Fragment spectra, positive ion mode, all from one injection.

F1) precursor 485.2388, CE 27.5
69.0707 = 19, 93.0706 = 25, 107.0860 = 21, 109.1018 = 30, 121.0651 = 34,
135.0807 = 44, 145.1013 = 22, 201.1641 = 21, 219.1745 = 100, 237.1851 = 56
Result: Composition C24H37O10+; not identified further. Likely class: Prenol lipids. (p = 0.98).
Assigned peaks: 69.0707 C5H9+; 93.0706 C7H9+; 107.0860 C8H11+; 109.1018 C8H13+; 121.0651 C8H9O+; 135.0807 C9H11O+; 145.1013 C11H13+; 201.1641 C15H21+; 219.1745 C15H23O+; 237.1851 C15H25O2+

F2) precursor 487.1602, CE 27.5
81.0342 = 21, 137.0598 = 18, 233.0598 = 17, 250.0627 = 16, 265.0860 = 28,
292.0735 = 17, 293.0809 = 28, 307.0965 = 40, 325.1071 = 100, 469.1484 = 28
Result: Composition C25H27O10+; not identified further. (p = 0.95).
Assigned peaks: 81.0342 C5H5O+; 137.0598 C8H9O2+; 233.0598 C16H9O2+; 250.0627 C16H10O3+•; 265.0860 C17H13O3+; 292.0735 C18H12O4+•; 293.0809 C18H13O4+; 307.0965 C19H15O4+; 325.1071 C19H17O5+

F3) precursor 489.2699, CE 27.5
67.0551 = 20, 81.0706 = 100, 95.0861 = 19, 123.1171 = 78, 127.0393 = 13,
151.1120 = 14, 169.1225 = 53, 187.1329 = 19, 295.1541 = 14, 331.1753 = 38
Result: Composition C24H41O10+; not identified further. (p = 0.97).
Assigned peaks: 67.0551 C5H7+; 81.0706 C6H9+; 95.0861 C7H11+; 123.1171 C9H15+; 127.0393 C6H7O3+; 151.1120 C10H15O+; 169.1225 C10H17O2+; 187.1329 C10H19O3+; 295.1541 C16H23O5+; 331.1753 C16H27O7+

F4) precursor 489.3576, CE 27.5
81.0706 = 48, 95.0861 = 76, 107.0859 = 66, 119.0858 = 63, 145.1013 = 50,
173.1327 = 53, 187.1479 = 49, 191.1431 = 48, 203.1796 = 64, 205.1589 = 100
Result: Composition C30H49O5+; not identified further. (p = 1.00).
Assigned peaks: 81.0706 C6H9+; 95.0861 C7H11+; 107.0859 C8H11+; 119.0858 C9H11+; 145.1013 C11H13+; 173.1327 C13H17+; 187.1479 C14H19+; 191.1431 C13H19O+; 203.1796 C15H23+; 205.1589 C14H21O+

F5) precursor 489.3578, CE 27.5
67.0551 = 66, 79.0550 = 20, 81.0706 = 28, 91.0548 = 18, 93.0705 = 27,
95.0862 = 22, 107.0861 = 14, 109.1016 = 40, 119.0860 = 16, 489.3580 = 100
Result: Composition C30H49O5+; not identified further. (p = 1.00).
Assigned peaks: 67.0551 C5H7+; 79.0550 C6H7+; 81.0706 C6H9+; 91.0548 C7H7+; 93.0705 C7H9+; 95.0862 C7H11+; 107.0861 C8H11+; 109.1016 C8H13+; 119.0860 C9H11+; 489.3580 C30H49O5+ precursor

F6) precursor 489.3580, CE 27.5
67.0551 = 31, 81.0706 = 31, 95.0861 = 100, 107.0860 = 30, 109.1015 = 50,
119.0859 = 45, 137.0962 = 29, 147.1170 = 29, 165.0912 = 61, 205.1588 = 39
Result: Composition C30H49O5+; not identified further. (p = 1.00).
Assigned peaks: 67.0551 C5H7+; 81.0706 C6H9+; 95.0861 C7H11+; 107.0860 C8H11+; 109.1015 C8H13+; 119.0859 C9H11+; 137.0962 C9H13O+; 147.1170 C11H15+; 165.0912 C10H13O2+; 205.1588 C14H21O+

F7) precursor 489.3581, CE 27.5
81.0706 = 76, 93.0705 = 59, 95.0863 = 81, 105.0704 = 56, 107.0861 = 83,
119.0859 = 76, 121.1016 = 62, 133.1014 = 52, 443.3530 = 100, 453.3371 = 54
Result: Composition C30H49O5+; not identified further. Likely class: Prenol lipids. (p = 1.00).
Assigned peaks: 81.0706 C6H9+; 93.0705 C7H9+; 95.0863 C7H11+; 105.0704 C8H9+; 107.0861 C8H11+; 119.0859 C9H11+; 121.1016 C9H13+; 133.1014 C10H13+; 443.3530 C29H47O3+ (CH2O2 lost); 453.3371 C30H45O3+ (2 H2O lost)

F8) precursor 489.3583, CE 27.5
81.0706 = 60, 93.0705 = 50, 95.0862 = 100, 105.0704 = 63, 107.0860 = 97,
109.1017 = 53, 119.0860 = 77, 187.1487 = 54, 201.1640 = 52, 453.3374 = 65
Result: Ion C30H49O5+, likely [M+H]+ of C30H48O5; structure open. Likely class: Prenol lipids. (p = 0.74).
Structure candidates for C30H48O5 [M+H]+, most likely first: Asiatic Acid, CC1CCC2(C(=O)O)CCC3(C)C(=CCC4C5(C)CC(O)C(O)C(C)(CO)C5CCC43C)C2C1C: 0.15; bayogenin, CC1(C)CCC2(C(=O)O)CCC3(C)C(=CCC4C5(C)CC(O)C(O)C(C)(CO)C5CCC43C)C2C1: 0.09; euscaphic acid, CC1CCC2(C(=O)O)CCC3(C)C(=CCC4C5(C)CC(O)C(O)C(C)(C)C5CCC43C)C2C1(C)O: 0.04; not listed: 0.72
Assigned peaks: 81.0706 C6H9+; 93.0705 C7H9+; 95.0862 C7H11+; 105.0704 C8H9+; 107.0860 C8H11+; 109.1017 C8H13+; 119.0860 C9H11+; 187.1487 C14H19+; 201.1640 C15H21+; 453.3374 C30H45O3+ (2 H2O lost)

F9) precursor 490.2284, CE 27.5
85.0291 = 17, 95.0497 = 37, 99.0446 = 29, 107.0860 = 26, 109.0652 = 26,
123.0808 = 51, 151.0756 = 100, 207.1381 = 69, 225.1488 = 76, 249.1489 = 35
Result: Best ion formula, uncertain: C22H36NO11+. (p = 0.82).
Assigned peaks: 85.0291 C4H5O2+; 95.0497 C6H7O+; 99.0446 C5H7O2+; 107.0860 C8H11+; 109.0652 C7H9O+; 123.0808 C8H11O+; 151.0756 C9H11O2+; 207.1381 C13H19O2+; 225.1488 C13H21O3+; 249.1489 C15H21O3+

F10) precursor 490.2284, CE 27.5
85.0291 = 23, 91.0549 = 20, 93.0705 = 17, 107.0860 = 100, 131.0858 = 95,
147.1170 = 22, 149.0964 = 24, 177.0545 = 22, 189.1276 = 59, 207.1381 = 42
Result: Ion C22H36NO11+, likely [M+NH4]+ of C22H32O11; structure open. (p = 0.96).
Assigned peaks: 85.0291 C4H5O2+; 91.0549 C7H7+; 93.0705 C7H9+; 107.0860 C8H11+; 131.0858 C10H11+; 147.1170 C11H15+; 149.0964 C10H13O+; 177.0545 C10H9O3+; 189.1276 C13H17O+; 207.1381 C13H19O2+

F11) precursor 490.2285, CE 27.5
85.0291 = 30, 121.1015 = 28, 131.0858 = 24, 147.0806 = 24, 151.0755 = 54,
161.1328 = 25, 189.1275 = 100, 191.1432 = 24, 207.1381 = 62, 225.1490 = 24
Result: Ion C22H36NO11+, likely [M+NH4]+ of C22H32O11; structure open. (p = 0.98).
Assigned peaks: 85.0291 C4H5O2+; 121.1015 C9H13+; 131.0858 C10H11+; 147.0806 C10H11O+; 151.0755 C9H11O2+; 161.1328 C12H17+; 189.1275 C13H17O+; 191.1432 C13H19O+; 207.1381 C13H19O2+; 225.1490 C13H21O3+

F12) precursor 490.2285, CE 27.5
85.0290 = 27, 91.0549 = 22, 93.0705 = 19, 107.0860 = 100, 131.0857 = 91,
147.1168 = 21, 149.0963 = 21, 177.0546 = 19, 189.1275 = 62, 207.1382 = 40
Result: Ion C22H36NO11+, likely [M+NH4]+ of C22H32O11; structure open. (p = 0.97).
Assigned peaks: 85.0290 C4H5O2+; 91.0549 C7H7+; 93.0705 C7H9+; 107.0860 C8H11+; 131.0857 C10H11+; 147.1168 C11H15+; 149.0963 C10H13O+; 177.0546 C10H9O3+; 189.1275 C13H17O+; 207.1382 C13H19O2+

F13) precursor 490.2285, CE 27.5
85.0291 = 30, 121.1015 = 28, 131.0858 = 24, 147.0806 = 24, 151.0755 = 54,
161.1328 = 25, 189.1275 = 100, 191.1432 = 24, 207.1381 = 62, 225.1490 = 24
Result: Ion C22H36NO11+, likely [M+NH4]+ of C22H32O11; structure open. (p = 0.98).
Assigned peaks: 85.0291 C4H5O2+; 121.1015 C9H13+; 131.0858 C10H11+; 147.0806 C10H11O+; 151.0755 C9H11O2+; 161.1328 C12H17+; 189.1275 C13H17O+; 191.1432 C13H19O+; 207.1381 C13H19O2+; 225.1490 C13H21O3+

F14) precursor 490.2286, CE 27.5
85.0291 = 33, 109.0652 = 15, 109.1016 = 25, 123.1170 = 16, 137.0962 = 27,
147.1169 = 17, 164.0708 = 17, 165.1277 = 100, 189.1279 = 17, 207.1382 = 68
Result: Ion C22H36NO11+, likely [M+NH4]+ of C22H32O11; structure open. (p = 0.97).
Assigned peaks: 85.0291 C4H5O2+; 109.0652 C7H9O+; 109.1016 C8H13+; 123.1170 C9H15+; 137.0962 C9H13O+; 147.1169 C11H15+; 164.0708 C9H10NO2+; 165.1277 C11H17O+; 189.1279 C13H17O+; 207.1382 C13H19O2+

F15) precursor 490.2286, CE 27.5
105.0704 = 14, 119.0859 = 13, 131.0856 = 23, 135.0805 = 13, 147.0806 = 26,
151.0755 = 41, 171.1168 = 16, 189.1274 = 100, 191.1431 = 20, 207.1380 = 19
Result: Ion C22H36NO11+, likely [M+NH4]+ of C22H32O11; structure open. (p = 0.97).
Assigned peaks: 105.0704 C8H9+; 119.0859 C9H11+; 131.0856 C10H11+; 135.0805 C9H11O+; 147.0806 C10H11O+; 151.0755 C9H11O2+; 171.1168 C13H15+; 189.1274 C13H17O+; 191.1431 C13H19O+; 207.1380 C13H19O2+

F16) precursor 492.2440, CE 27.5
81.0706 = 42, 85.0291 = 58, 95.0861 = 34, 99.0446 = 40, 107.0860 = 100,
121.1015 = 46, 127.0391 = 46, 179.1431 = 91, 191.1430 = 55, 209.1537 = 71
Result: Ion C22H38NO11+, likely [M+NH4]+ of C22H34O11; structure open. (p = 0.98).
Assigned peaks: 81.0706 C6H9+; 85.0291 C4H5O2+; 95.0861 C7H11+; 99.0446 C5H7O2+; 107.0860 C8H11+; 121.1015 C9H13+; 127.0391 C6H7O3+; 179.1431 C12H19O+; 191.1430 C13H19O+; 209.1537 C13H21O2+

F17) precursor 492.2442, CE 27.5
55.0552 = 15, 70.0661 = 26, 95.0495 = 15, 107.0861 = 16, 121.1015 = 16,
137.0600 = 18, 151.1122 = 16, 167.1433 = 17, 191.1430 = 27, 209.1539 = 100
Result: Composition C22H38NO11+; not identified further. (p = 0.99).
Assigned peaks: 55.0552 C4H7+; 95.0495 C6H7O+; 107.0861 C8H11+; 121.1015 C9H13+; 137.0600 C8H9O2+; 151.1122 C10H15O+; 167.1433 C11H19O+; 191.1430 C13H19O+; 209.1539 C13H21O2+

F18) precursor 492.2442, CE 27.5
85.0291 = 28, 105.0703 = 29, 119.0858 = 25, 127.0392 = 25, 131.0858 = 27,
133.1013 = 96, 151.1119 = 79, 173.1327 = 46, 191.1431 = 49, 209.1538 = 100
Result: Ion C22H38NO11+, likely [M+NH4]+ of C22H34O11; structure open. (p = 0.94).
Assigned peaks: 85.0291 C4H5O2+; 105.0703 C8H9+; 119.0858 C9H11+; 127.0392 C6H7O3+; 131.0858 C10H11+; 133.1013 C10H13+; 151.1119 C10H15O+; 173.1327 C13H17+; 191.1431 C13H19O+; 209.1538 C13H21O2+

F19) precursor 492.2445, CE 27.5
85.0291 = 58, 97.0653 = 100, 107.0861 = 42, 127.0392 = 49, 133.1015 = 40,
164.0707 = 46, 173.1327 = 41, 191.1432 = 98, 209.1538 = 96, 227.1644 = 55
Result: Composition C22H38NO11+; not identified further. (p = 0.99).
Assigned peaks: 85.0291 C4H5O2+; 97.0653 C6H9O+; 107.0861 C8H11+; 127.0392 C6H7O3+; 133.1015 C10H13+; 164.0707 C9H10NO2+; 173.1327 C13H17+; 191.1432 C13H19O+; 209.1538 C13H21O2+; 227.1644 C13H23O3+

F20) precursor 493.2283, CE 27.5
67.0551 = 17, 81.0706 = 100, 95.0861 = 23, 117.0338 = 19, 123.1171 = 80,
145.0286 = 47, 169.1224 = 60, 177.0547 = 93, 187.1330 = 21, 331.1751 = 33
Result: Composition C22H37O12+; not identified further. (p = 1.00).
Assigned peaks: 67.0551 C5H7+; 81.0706 C6H9+; 95.0861 C7H11+; 117.0338 C8H5O+; 123.1171 C9H15+; 145.0286 C9H5O2+; 169.1224 C10H17O2+; 177.0547 C10H9O3+; 187.1330 C10H19O3+; 331.1751 C16H27O7+

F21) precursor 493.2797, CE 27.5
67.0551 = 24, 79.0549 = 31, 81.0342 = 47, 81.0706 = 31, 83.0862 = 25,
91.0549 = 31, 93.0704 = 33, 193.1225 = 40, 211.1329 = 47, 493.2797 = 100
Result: Best ion formula, uncertain: C27H41O8+. (p = 0.81).
Assigned peaks: 67.0551 C5H7+; 79.0549 C6H7+; 81.0342 C5H5O+; 81.0706 C6H9+; 83.0862 C6H11+; 91.0549 C7H7+; 93.0704 C7H9+; 193.1225 C12H17O2+; 211.1329 C12H19O3+; 493.2797 C27H41O8+ precursor

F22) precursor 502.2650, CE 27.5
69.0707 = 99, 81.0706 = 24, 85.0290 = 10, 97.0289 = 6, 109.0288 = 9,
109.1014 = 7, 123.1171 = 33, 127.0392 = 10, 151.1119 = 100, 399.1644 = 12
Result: Ion C24H40NO10+, likely [M+NH4]+ of C24H36O10; structure open. (p = 0.99).
Assigned peaks: 69.0707 C5H9+; 81.0706 C6H9+; 85.0290 C4H5O2+; 97.0289 C5H5O2+; 109.0288 C6H5O2+; 109.1014 C8H13+; 123.1171 C9H15+; 127.0392 C6H7O3+; 151.1119 C10H15O+

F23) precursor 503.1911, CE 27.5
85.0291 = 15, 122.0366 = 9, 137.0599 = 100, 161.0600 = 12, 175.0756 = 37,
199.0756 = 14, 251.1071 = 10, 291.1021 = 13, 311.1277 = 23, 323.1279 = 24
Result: Composition C26H31O10+; not identified further. (p = 1.00).
Assigned peaks: 85.0291 C4H5O2+; 137.0599 C8H9O2+; 161.0600 C10H9O2+; 175.0756 C11H11O2+; 199.0756 C13H11O2+; 251.1071 C17H15O2+; 291.1021 C19H15O3+; 311.1277 C19H19O4+; 323.1279 C20H19O4+

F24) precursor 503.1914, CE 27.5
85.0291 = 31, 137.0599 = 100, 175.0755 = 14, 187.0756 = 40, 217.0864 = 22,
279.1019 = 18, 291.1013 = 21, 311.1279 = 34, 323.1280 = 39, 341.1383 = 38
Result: Composition C26H31O10+; not identified further. (p = 0.99).
Assigned peaks: 85.0291 C4H5O2+; 137.0599 C8H9O2+; 175.0755 C11H11O2+; 187.0756 C12H11O2+; 217.0864 C13H13O3+; 279.1019 C18H15O3+; 291.1013 C19H15O3+; 311.1279 C19H19O4+; 323.1280 C20H19O4+; 341.1383 C20H21O5+

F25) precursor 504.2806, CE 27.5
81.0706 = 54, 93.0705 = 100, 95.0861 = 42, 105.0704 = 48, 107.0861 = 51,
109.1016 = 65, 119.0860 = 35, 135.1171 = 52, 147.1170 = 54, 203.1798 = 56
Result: Ion C24H42NO10+, likely [M+NH4]+ of C24H38O10; structure open. (p = 0.98).
Assigned peaks: 81.0706 C6H9+; 93.0705 C7H9+; 95.0861 C7H11+; 105.0704 C8H9+; 107.0861 C8H11+; 109.1016 C8H13+; 119.0860 C9H11+; 135.1171 C10H15+; 147.1170 C11H15+; 203.1798 C15H23+

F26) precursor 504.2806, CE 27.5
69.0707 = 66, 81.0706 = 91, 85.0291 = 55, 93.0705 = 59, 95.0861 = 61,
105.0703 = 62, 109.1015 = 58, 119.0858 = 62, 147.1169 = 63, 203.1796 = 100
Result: Ion C24H42NO10+, likely [M+NH4]+ of C24H38O10; structure open. (p = 0.98).
Assigned peaks: 69.0707 C5H9+; 81.0706 C6H9+; 85.0291 C4H5O2+; 93.0705 C7H9+; 95.0861 C7H11+; 105.0703 C8H9+; 109.1015 C8H13+; 119.0858 C9H11+; 147.1169 C11H15+; 203.1796 C15H23+

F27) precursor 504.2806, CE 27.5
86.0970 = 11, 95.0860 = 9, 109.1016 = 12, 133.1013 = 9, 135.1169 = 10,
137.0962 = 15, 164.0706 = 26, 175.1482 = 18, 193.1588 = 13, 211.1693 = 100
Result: Composition C24H42NO10+; not identified further. Likely class: Fatty Acyls. (p = 0.98).
Assigned peaks: 95.0860 C7H11+; 109.1016 C8H13+; 133.1013 C10H13+; 135.1169 C10H15+; 137.0962 C9H13O+; 164.0706 C9H10NO2+; 175.1482 C13H19+; 193.1588 C13H21O+; 211.1693 C13H23O2+

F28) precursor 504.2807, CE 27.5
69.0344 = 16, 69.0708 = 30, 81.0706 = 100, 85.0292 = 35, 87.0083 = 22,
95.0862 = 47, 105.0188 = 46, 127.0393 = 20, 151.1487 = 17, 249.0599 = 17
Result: Ion C24H42NO10+, likely [M+NH4]+ of C24H38O10; structure open. (p = 0.97).
Assigned peaks: 69.0344 C4H5O+; 69.0708 C5H9+; 81.0706 C6H9+; 85.0292 C4H5O2+; 87.0083 C3H3O3+; 95.0862 C7H11+; 105.0188 C3H5O4+; 127.0393 C6H7O3+; 151.1487 C11H19+

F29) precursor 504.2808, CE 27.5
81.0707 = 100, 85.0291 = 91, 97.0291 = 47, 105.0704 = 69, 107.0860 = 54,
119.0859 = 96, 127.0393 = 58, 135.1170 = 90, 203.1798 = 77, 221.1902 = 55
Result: Ion C24H42NO10+, likely [M+NH4]+ of C24H38O10; structure open. (p = 0.96).
Assigned peaks: 81.0707 C6H9+; 85.0291 C4H5O2+; 97.0291 C5H5O2+; 105.0704 C8H9+; 107.0860 C8H11+; 119.0859 C9H11+; 127.0393 C6H7O3+; 135.1170 C10H15+; 203.1798 C15H23+; 221.1902 C15H25O+

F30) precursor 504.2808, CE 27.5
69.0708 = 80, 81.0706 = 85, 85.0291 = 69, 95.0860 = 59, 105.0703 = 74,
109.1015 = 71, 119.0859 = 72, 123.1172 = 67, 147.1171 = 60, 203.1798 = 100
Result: Ion C24H42NO10+, likely [M+NH4]+ of C24H38O10; structure open. (p = 0.97).
Assigned peaks: 69.0708 C5H9+; 81.0706 C6H9+; 85.0291 C4H5O2+; 95.0860 C7H11+; 105.0703 C8H9+; 109.1015 C8H13+; 119.0859 C9H11+; 123.1172 C9H15+; 147.1171 C11H15+; 203.1798 C15H23+

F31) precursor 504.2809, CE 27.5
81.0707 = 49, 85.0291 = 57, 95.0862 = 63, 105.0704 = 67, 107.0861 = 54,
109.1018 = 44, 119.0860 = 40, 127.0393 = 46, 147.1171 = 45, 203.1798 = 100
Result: Ion C24H42NO10+, likely [M+NH4]+ of C24H38O10; structure open. (p = 0.97).
Assigned peaks: 81.0707 C6H9+; 85.0291 C4H5O2+; 95.0862 C7H11+; 105.0704 C8H9+; 107.0861 C8H11+; 109.1018 C8H13+; 119.0860 C9H11+; 127.0393 C6H7O3+; 147.1171 C11H15+; 203.1798 C15H23+

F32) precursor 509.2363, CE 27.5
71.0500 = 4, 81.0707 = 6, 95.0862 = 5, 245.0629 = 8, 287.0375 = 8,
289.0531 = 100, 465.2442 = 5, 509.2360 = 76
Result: Ion C24H38NaO10+, likely [M+Na]+ of C24H38O10; structure open. (p = 0.96).
Assigned peaks: 71.0500 C4H7O+; 81.0707 C6H9+; 95.0862 C7H11+; 245.0629 C8H14NaO7+; 287.0375 C9H12NaO9+; 289.0531 C9H14NaO9+; 509.2360 C24H38NaO10+ precursor

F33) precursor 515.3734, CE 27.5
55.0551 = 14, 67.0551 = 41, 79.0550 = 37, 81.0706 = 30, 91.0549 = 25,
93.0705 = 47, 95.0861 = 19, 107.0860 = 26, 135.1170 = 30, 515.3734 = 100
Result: Composition C32H51O5+; not identified further. (p = 0.99).
Assigned peaks: 55.0551 C4H7+; 67.0551 C5H7+; 79.0550 C6H7+; 81.0706 C6H9+; 91.0549 C7H7+; 93.0705 C7H9+; 95.0861 C7H11+; 107.0860 C8H11+; 135.1170 C10H15+; 515.3734 C32H51O5+ precursor

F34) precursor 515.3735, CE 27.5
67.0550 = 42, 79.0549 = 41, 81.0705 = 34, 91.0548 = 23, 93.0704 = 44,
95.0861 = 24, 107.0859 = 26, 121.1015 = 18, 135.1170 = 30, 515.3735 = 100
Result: Composition C32H51O5+; not identified further. (p = 0.99).
Assigned peaks: 67.0550 C5H7+; 79.0549 C6H7+; 81.0705 C6H9+; 91.0548 C7H7+; 93.0704 C7H9+; 95.0861 C7H11+; 107.0859 C8H11+; 121.1015 C9H13+; 135.1170 C10H15+; 515.3735 C32H51O5+ precursor

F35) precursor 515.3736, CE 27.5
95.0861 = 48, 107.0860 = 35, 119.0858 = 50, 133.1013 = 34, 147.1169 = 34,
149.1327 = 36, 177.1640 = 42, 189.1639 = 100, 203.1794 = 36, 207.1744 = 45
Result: Composition C32H51O5+; not identified further. Likely class: Prenol lipids. (p = 1.00).
Assigned peaks: 95.0861 C7H11+; 107.0860 C8H11+; 119.0858 C9H11+; 133.1013 C10H13+; 147.1169 C11H15+; 149.1327 C11H17+; 177.1640 C13H21+; 189.1639 C14H21+; 203.1794 C15H23+; 207.1744 C14H23O+

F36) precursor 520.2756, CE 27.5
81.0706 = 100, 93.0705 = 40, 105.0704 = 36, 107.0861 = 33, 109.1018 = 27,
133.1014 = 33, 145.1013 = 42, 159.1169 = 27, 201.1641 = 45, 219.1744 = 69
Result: Ion C24H42NO11+, likely [M+NH4]+ of C24H38O11; structure open. (p = 0.97).
Assigned peaks: 81.0706 C6H9+; 93.0705 C7H9+; 105.0704 C8H9+; 107.0861 C8H11+; 109.1018 C8H13+; 133.1014 C10H13+; 145.1013 C11H13+; 159.1169 C12H15+; 201.1641 C15H21+; 219.1744 C15H23O+

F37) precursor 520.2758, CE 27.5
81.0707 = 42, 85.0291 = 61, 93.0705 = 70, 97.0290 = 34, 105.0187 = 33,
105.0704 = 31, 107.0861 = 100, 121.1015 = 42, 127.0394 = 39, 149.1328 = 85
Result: Ion C24H42NO11+, likely [M+NH4]+ of C24H38O11; structure open. (p = 0.98).
Assigned peaks: 81.0707 C6H9+; 85.0291 C4H5O2+; 93.0705 C7H9+; 97.0290 C5H5O2+; 105.0187 C3H5O4+; 105.0704 C8H9+; 107.0861 C8H11+; 121.1015 C9H13+; 127.0394 C6H7O3+; 149.1328 C11H17+

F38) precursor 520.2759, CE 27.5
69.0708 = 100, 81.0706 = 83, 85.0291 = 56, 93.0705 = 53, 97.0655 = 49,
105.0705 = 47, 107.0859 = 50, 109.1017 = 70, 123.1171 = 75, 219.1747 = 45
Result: Ion C24H42NO11+, likely [M+NH4]+ of C24H38O11; structure open. (p = 0.93).
Assigned peaks: 69.0708 C5H9+; 81.0706 C6H9+; 85.0291 C4H5O2+; 93.0705 C7H9+; 97.0655 C6H9O+; 105.0705 C8H9+; 107.0859 C8H11+; 109.1017 C8H13+; 123.1171 C9H15+; 219.1747 C15H23O+

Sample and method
Source given for the study: Forsythia viridissima
Instrument: Q Exactive
Project: Reference metabolome of Forsythia viridissima, several tissues, redundant spectra removed
